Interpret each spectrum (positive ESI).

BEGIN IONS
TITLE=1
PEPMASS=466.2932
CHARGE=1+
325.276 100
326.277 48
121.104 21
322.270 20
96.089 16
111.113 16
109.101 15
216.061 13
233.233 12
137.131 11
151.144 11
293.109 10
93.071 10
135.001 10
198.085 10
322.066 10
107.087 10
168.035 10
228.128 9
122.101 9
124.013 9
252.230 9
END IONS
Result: lysophosphatidylethanolamine; LPE 17:1; C22H44NO7P; [M+H]+. RT = 6.5 min.
Assigned peaks: 109.101 = C8H13+; 137.131 = C10H17+; 216.061 = C5H15NO6P+; 252.230 = C16H30NO+; 322.270 = C20H36NO2+

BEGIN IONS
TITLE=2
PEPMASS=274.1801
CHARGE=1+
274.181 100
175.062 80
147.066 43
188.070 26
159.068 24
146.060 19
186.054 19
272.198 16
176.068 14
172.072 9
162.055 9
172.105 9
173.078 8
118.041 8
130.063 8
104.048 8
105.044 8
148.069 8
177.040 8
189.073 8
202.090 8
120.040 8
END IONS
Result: C17H24NO2+; most likely C17H23NO2 as [M+H]+. No structure assigned. RT = 7.0 min.
Assigned peaks: 104.048 = C7H6N+; 130.063 = C9H8N+; 146.060 = C9H8NO+; 162.055 = C9H8NO2+; 188.070 = C11H10NO2+; 274.181 = precursor
Chance of each structure for C17H23NO2 [M+H]+: 3-hydroxy-2-octyl-1H-quinolin-4-one, CCCCCCCCc1nc2ccccc2c(O)c1O (in silico) (8%); 2-n-octyl-4-hydroxyquinoline N-oxide, CCCCCCCCc1cc(O)c2ccccc2[n+]1[O-] (4%); 1-hydroxy-2-octylquinolin-4-one, CCCCCCCCc1cc(=O)c2ccccc2n1O (4%); something else (84%)

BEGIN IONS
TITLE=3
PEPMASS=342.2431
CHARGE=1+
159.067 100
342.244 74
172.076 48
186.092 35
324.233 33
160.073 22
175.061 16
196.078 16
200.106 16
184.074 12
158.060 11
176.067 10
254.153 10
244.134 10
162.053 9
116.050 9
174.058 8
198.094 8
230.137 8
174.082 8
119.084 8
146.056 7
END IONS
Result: C22H32NO2+; most likely C22H31NO2 as [M+H]+. No structure assigned. Likely class: Quinolines and derivatives. RT = 7.2 min.
Assigned peaks: 116.050 = C8H6N+; 119.084 = C9H11+; 158.060 = C10H8NO+; 172.076 = C11H10NO+; 184.074 = C12H10NO+; 186.092 = C12H12NO+; 200.106 = C13H14NO+; 244.134 = C15H18NO2+; 254.153 = C17H20NO+; 324.233 = C22H30NO+; 342.244 = precursor

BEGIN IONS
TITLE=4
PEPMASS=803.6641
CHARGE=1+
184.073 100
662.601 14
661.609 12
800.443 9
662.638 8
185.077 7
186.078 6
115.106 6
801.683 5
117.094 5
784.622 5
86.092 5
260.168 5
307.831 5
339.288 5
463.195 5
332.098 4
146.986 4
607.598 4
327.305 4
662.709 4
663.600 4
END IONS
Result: Composition C45H92N2O7P+; not identified further. Likely class: Glycerophospholipids. RT = 9.1 min.
Assigned peaks: 184.073 = C5H15NO4P+; 327.305 = C24H39+; 339.288 = C21H39O3+; 607.598 = C40H79O3+

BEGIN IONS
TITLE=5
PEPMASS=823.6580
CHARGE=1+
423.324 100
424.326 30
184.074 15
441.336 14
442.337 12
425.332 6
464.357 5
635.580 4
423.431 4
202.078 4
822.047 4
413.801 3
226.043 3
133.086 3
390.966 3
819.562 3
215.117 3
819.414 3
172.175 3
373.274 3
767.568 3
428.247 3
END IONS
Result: Composition C54H88NaO4+; not identified further. Likely class: Steroids and steroid derivatives. RT = 9.6 min

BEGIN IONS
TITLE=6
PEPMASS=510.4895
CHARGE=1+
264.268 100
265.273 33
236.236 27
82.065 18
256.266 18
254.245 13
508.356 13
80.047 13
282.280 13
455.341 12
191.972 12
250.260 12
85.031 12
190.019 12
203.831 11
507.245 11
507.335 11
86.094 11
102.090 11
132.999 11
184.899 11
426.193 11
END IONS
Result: [M+H]+ of Cer 18:1;O2/14:0, C32H63NO3 (rule-based lipid annotation). RT = 11.4 min.
Assigned peaks: 82.065 = C5H8N+; 102.090 = C5H12NO+; 236.236 = C16H30N+; 254.245 = C16H32NO+; 264.268 = C18H34N+; 282.280 = C18H36NO+

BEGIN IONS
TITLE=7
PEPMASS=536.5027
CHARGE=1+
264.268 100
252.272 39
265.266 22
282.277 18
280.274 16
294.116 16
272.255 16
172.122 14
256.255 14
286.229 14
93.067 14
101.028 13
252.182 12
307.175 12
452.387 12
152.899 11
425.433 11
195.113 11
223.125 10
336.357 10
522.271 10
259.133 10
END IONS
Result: Fragments are those of a ceramide. Mass fits Cer 18:1;O2/16:1, C34H65NO3, as [M+H]+. Double-bond positions are not determined. RT = 11.9 min.
Assigned peaks: 264.268 = C18H34N+; 272.255 = C16H34NO2+; 282.277 = C18H36NO+; 425.433 = C28H57O2+

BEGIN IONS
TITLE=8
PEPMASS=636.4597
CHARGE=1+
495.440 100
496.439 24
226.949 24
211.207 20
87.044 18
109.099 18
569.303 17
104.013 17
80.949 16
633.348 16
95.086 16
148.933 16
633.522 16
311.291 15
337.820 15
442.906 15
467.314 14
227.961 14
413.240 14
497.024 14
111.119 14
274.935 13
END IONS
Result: Level 3: PE 28:0 | C33H66NO8P | [M+H]+. Only the total of carbons and double bonds is known. RT = 13.1 min.
Assigned peaks: 87.044 = C4H7O2+; 95.086 = C7H11+; 211.207 = C14H27O+; 311.291 = C20H39O2+; 467.314 = C23H48O7P+; 495.440 = C31H59O4+

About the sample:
Source given for the study: Homo sapiens
Acquired on: maXis
Preparation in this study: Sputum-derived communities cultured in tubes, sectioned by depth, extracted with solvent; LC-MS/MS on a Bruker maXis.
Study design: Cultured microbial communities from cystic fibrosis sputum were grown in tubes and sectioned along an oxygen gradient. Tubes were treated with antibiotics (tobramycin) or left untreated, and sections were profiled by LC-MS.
Material: sputum culture section
Treatment: untreated
Data set: 3D WinCF Tubes
